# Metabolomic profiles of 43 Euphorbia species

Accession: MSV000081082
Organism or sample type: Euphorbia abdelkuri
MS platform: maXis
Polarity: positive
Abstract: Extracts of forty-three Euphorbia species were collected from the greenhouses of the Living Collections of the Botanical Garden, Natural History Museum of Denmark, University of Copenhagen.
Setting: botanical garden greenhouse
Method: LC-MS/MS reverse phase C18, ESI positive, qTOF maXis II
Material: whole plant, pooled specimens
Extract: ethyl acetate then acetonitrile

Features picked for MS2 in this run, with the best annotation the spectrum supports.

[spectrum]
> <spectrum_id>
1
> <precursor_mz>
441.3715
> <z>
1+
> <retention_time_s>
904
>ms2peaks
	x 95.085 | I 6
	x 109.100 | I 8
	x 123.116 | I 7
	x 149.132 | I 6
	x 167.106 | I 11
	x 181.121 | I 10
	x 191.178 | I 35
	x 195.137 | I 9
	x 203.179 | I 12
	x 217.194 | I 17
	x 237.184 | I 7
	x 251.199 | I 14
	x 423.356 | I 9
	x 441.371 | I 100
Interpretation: Ion formula C30H49O2+; adduct and structure open. Confidence 1.00.
Annotated peaks: 95.085: C7H11+ | 109.100: C8H13+ | 123.116: C9H15+ | 167.106: C10H15O2+ | 181.121: C11H17O2+ | 195.137: C12H19O2+ | 203.179: C15H23+ | 217.194: C16H25+ | 251.199: C16H27O2+ (C14H22 lost) | 441.371: C30H49O2+ (precursor)

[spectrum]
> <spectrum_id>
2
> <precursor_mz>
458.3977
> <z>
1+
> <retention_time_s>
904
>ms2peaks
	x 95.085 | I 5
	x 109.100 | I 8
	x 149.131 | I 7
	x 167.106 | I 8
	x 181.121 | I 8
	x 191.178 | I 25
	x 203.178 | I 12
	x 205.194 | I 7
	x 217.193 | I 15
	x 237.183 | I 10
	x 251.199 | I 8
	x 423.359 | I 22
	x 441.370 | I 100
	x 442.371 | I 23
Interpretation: C30H52NO2+; most likely C30H48O2 as [M+NH4]+. No structure assigned. Confidence 0.93.
Annotated peaks: 95.085: C7H11+ | 109.100: C8H13+ | 167.106: C10H15O2+ | 181.121: C11H17O2+ | 203.178: C15H23+ | 205.194: C15H25+ | 217.193: C16H25+ | 237.183: C15H25O2+ | 251.199: C16H27O2+ | 423.359: C30H47O+ (H2O + NH3 lost) | 441.370: C30H49O2+ (NH3 lost)

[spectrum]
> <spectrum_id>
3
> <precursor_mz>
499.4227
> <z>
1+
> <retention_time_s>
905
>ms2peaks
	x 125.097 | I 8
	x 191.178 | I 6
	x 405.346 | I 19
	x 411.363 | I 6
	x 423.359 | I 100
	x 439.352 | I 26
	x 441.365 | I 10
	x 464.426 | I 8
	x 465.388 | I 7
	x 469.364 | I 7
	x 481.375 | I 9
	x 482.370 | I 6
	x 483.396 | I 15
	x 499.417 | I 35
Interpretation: Ion formula C32H55N2O2+; adduct and structure open. This ion alone may not settle the call. Confidence 0.95.
Annotated peaks: 405.346: C25H45N2O2+ (C7H10 lost) | 423.359: C30H47O+ (C2H8N2O lost) | 499.417: C32H55N2O2+ (precursor)

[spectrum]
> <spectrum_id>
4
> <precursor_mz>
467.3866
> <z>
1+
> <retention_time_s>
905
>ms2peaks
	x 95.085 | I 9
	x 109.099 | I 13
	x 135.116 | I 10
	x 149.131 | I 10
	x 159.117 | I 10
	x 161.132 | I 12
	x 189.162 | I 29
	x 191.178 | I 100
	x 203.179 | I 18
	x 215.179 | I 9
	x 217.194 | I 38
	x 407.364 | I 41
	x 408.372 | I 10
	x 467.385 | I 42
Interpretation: Ion formula C32H51O2+; adduct and structure open. Confidence 0.99.
Annotated peaks: 95.085: C7H11+ | 135.116: C10H15+ | 161.132: C12H17+ | 189.162: C14H21+ | 215.179: C16H23+ | 217.194: C16H25+ | 407.364: C30H47+ (C2H4O2 lost) | 467.385: C32H51O2+ (precursor)

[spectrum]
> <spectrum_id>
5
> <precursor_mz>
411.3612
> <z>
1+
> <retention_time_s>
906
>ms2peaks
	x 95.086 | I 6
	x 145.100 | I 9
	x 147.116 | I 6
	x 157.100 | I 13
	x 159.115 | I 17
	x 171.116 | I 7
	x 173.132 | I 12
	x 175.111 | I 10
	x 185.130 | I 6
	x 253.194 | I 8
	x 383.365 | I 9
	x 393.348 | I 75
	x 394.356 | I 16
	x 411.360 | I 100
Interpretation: Ion formula C29H47O+; adduct and structure open. Class: Steroids and steroid derivatives. Confidence 1.00.
Annotated peaks: 95.086: C7H11+ | 145.100: C11H13+ | 147.116: C11H15+ | 157.100: C12H13+ | 159.115: C12H15+ | 171.116: C13H15+ | 173.132: C13H17+ | 175.111: C12H15O+ | 253.194: C19H25+ (C10H22O lost) | 383.365: C28H47+ (CO lost) | 393.348: C29H45+ (H2O lost) | 394.356: C29H46+• | 411.360: C29H47O+ (precursor)
